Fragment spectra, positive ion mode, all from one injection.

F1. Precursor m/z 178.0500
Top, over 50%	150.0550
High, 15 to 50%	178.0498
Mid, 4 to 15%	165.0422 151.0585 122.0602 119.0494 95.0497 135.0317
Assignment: Main product ions: 150.0550 C8H8NO2+, 122.0602 C7H8NO+, 119.0494 C8H7O+, 95.0497 C6H7O+. Composition C9H8NO3+; not identified further. Eluted at 3.7 min.

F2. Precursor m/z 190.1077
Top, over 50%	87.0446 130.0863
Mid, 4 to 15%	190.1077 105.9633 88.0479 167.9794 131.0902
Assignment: Composition C8H16NO4+; not identified further. Class: Carboxylic acids and derivatives. Eluted at 3.7 min.

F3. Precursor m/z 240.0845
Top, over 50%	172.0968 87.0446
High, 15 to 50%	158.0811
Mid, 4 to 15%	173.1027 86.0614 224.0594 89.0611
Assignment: C9H15NNaO5+; most likely C9H15NO5 as [M+Na]+. No structure assigned. Class: Carboxylic acids and derivatives. This ion alone may not settle the call. Eluted at 3.7 min.

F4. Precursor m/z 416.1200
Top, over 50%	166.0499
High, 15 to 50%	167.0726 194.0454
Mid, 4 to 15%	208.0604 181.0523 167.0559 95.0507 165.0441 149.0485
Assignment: C17H22NO11+; most likely C17H21NO11 as [M+H]+. No structure assigned. Eluted at 3.7 min.

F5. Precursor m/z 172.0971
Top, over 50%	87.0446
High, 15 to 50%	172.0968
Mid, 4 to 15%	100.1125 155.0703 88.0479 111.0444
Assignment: Fragment formulas: 155.0703 C8H11O3+, 111.0444 C6H7O2+, 100.1125 C6H14N+, 87.0446 C4H7O2+. Composition C8H14NO3+; not identified further. Eluted at 3.8 min.

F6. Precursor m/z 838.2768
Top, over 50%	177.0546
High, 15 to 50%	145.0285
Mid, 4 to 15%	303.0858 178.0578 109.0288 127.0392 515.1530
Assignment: Smiglaside C (Not validated), COc1cc(C=CC(=O)OCC2OC(CO)(OC3OC(COC(C)=O)C(OC(C)=O)C(O)C3OC(C)=O)C(OC(=O)C=Cc3ccc(O)c(OC)c3)C2O)ccc1O or a close isomer (C38H44O20, [M+NH4]+). Class: Carboxylic acids and derivatives. Eluted at 3.8 min.
Possible structures for C38H44O20 [M+NH4]+ (probability): Smiglaside C (Not validated), COc1cc(C=CC(=O)OCC2OC(CO)(OC3OC(COC(C)=O)C(OC(C)=O)C(O)C3OC(C)=O)C(OC(=O)C=Cc3ccc(O)c(OC)c3)C2O)ccc1O (0.35); COc1cc(C=CC(=O)OCC2OC(COC(C)=O)(OC3OC(COC(C)=O)C(O)C(O)C3O)C(OC(=O)C=Cc3ccc(O)c(OC)c3)C2OC(C)=O)ccc1O (0.03); none of these (0.62)

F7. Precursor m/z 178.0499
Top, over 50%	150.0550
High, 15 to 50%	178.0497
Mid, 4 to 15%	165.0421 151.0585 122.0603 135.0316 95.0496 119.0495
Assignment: Composition C9H8NO3+; not identified further. Eluted at 3.8 min.

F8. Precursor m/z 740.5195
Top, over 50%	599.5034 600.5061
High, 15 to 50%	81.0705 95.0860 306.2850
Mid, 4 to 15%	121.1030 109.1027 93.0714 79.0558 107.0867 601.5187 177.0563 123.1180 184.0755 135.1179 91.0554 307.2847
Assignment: [M+H]+ of PE 36:4, C41H74NO8P (rule-based lipid annotation). Eluted at 3.8 min.

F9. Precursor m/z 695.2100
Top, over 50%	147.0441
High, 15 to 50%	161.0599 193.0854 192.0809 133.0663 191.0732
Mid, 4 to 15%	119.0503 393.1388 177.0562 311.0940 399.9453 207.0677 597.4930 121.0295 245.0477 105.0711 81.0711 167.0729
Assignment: Not annotated. Eluted at 3.8 min.

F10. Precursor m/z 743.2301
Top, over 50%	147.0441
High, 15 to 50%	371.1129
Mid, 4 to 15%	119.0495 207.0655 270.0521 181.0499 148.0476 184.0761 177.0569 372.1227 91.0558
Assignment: No annotation. Eluted at 3.9 min.

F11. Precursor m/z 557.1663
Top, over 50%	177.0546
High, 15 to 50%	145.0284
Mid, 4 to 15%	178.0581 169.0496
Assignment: Composition C28H29O12+; not identified further. Class: Cinnamic acids and derivatives. Eluted at 3.9 min.

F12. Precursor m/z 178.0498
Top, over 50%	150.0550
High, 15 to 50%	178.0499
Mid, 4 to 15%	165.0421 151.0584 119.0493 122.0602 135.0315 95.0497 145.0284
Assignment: Main product ions: 150.0550 C8H8NO2+, 122.0602 C7H8NO+, 119.0493 C8H7O+. Composition C9H8NO3+; not identified further. Eluted at 3.9 min.

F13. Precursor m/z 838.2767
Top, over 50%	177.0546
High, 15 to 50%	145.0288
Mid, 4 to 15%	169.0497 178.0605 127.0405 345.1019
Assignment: Main product ions: 177.0546 C10H9O3+, 169.0497 C8H9O4+, 145.0288 C9H5O2+. Smiglaside C (Not validated), COc1cc(C=CC(=O)OCC2OC(CO)(OC3OC(COC(C)=O)C(OC(C)=O)C(O)C3OC(C)=O)C(OC(=O)C=Cc3ccc(O)c(OC)c3)C2O)ccc1O or a close isomer (C38H44O20, [M+NH4]+). Class: Carboxylic acids and derivatives. Eluted at 3.9 min.
Possible structures for C38H44O20 [M+NH4]+ (probability): Smiglaside C (Not validated), COc1cc(C=CC(=O)OCC2OC(CO)(OC3OC(COC(C)=O)C(OC(C)=O)C(O)C3OC(C)=O)C(OC(=O)C=Cc3ccc(O)c(OC)c3)C2O)ccc1O (0.34); COc1cc(C=CC(=O)OCC2OC(COC(C)=O)(OC3OC(COC(C)=O)C(O)C(O)C3O)C(OC(=O)C=Cc3ccc(O)c(OC)c3)C2OC(C)=O)ccc1O (0.03); none of these (0.63)

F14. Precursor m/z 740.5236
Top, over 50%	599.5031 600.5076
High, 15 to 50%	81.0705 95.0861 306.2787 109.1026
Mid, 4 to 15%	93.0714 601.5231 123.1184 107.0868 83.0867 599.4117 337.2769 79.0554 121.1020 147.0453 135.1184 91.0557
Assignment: Main product ions: 599.5031 C39H67O4+, 81.0705 C6H9+. Lipid: PE 36:4 (C41H74NO8P, [M+H]+). Eluted at 3.9 min.

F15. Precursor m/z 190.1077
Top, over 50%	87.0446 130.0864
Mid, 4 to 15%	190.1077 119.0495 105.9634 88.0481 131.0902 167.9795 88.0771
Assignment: Composition C8H16NO4+; not identified further. Class: Carboxylic acids and derivatives. Eluted at 3.9 min.

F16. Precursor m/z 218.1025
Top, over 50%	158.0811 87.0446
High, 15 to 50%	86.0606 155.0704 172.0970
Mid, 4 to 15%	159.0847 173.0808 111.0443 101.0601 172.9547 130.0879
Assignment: C9H16NO5+; most likely C9H15NO5 as [M+H]+. No structure assigned. Class: Carboxylic acids and derivatives. Eluted at 3.9 min.
Possible structures for C9H15NO5 [M+H]+ (probability): 2-[2-acetyloxyethyl(formyl)amino]ethyl acetate, CC(=O)OCCN(C=O)CCOC(C)=O (0.11); none of these (0.89)

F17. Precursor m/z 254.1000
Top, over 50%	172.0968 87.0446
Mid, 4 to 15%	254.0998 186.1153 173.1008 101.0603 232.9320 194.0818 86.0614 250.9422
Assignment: C10H17NNaO5+; most likely C10H17NO5 as [M+Na]+. No structure assigned. Class: Carboxylic acids and derivatives. This ion alone may not settle the call. Eluted at 4.0 min.

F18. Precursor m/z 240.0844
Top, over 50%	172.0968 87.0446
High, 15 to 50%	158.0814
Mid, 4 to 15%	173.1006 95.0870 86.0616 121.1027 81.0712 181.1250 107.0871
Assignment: C9H15NNaO5+; most likely C9H15NO5 as [M+Na]+. No structure assigned. Class: Carboxylic acids and derivatives. This ion alone may not settle the call. Eluted at 4.0 min.

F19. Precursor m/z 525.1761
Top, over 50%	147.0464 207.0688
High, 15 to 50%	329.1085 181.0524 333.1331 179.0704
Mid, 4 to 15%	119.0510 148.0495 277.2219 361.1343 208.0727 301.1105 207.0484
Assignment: Unassigned. Eluted at 4.0 min.

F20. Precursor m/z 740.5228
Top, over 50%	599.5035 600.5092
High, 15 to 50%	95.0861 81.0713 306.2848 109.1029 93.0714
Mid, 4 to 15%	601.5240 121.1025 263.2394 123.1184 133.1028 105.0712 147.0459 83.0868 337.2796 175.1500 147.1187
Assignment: Fragments: 599.5035 C39H67O4+, 121.1025 C9H13+, 95.0861 C7H11+. Level 3: PE 36:4 | C41H74NO8P | [M+H]+. Eluted at 4.0 min.

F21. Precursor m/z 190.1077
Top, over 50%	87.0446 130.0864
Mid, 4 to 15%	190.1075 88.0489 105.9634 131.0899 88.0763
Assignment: Fragment formulas: 130.0864 C6H12NO2+, 88.0763 C4H10NO+, 87.0446 C4H7O2+. Composition C8H16NO4+; not identified further. Class: Carboxylic acids and derivatives. Eluted at 4.0 min.

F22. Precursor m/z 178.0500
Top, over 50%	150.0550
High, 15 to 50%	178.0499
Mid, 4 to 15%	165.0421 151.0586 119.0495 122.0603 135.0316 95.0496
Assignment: Composition C9H8NO3+; not identified further. Eluted at 4.0 min.

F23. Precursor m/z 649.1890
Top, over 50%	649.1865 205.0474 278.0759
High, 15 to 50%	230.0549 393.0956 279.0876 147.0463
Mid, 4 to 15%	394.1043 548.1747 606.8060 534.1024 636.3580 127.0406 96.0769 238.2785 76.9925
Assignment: Not annotated. Eluted at 4.0 min.

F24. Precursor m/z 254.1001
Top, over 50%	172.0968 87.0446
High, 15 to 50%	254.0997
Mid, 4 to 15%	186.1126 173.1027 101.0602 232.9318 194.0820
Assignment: C10H17NNaO5+; most likely C10H17NO5 as [M+Na]+. No structure assigned. Class: Carboxylic acids and derivatives. This ion alone may not settle the call. Eluted at 4.1 min.

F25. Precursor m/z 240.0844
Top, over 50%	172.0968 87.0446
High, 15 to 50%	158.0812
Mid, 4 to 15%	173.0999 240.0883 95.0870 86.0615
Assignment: C9H15NNaO5+; most likely C9H15NO5 as [M+Na]+. No structure assigned. Class: Carboxylic acids and derivatives. This ion alone may not settle the call. Eluted at 4.1 min.

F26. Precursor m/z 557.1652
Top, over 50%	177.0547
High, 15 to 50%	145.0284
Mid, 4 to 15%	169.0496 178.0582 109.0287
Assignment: Composition C28H29O12+; not identified further. Class: Cinnamic acids and derivatives. Eluted at 4.1 min.

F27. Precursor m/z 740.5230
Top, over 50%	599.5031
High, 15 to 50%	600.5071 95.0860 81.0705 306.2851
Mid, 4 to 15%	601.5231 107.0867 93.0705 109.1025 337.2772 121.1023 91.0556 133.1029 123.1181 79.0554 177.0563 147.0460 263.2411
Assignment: Lipid: PE 36:4 (C41H74NO8P, [M+H]+). Eluted at 4.1 min.

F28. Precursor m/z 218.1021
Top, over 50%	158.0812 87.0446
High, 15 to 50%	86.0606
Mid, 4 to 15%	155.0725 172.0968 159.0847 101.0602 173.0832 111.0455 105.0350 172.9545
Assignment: Fragment formulas: 172.0968 C8H14NO3+, 158.0812 C7H12NO3+, 87.0446 C4H7O2+, 86.0606 C4H8NO+. C9H16NO5+; most likely C9H15NO5 as [M+H]+. No structure assigned. Class: Carboxylic acids and derivatives. Eluted at 4.2 min.
Possible structures for C9H15NO5 [M+H]+ (probability): 2-[2-acetyloxyethyl(formyl)amino]ethyl acetate, CC(=O)OCCN(C=O)CCOC(C)=O (0.11); none of these (0.89)

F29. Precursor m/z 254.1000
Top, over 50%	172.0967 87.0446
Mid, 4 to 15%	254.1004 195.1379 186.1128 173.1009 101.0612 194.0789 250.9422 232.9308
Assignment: C10H17NNaO5+; most likely C10H17NO5 as [M+Na]+. No structure assigned. Class: Carboxylic acids and derivatives. This ion alone may not settle the call. Eluted at 4.2 min.

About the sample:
Source: Zea mays
Instrument: Q-Exactive
Study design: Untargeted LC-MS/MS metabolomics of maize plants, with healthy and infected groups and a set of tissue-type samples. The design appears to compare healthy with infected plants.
Health: healthy
Method: Q-Exactive LC-MS/MS
Project: 3D-Maize I
Keywords: Maize, Metabolomics, LC-MS/MS
MassIVE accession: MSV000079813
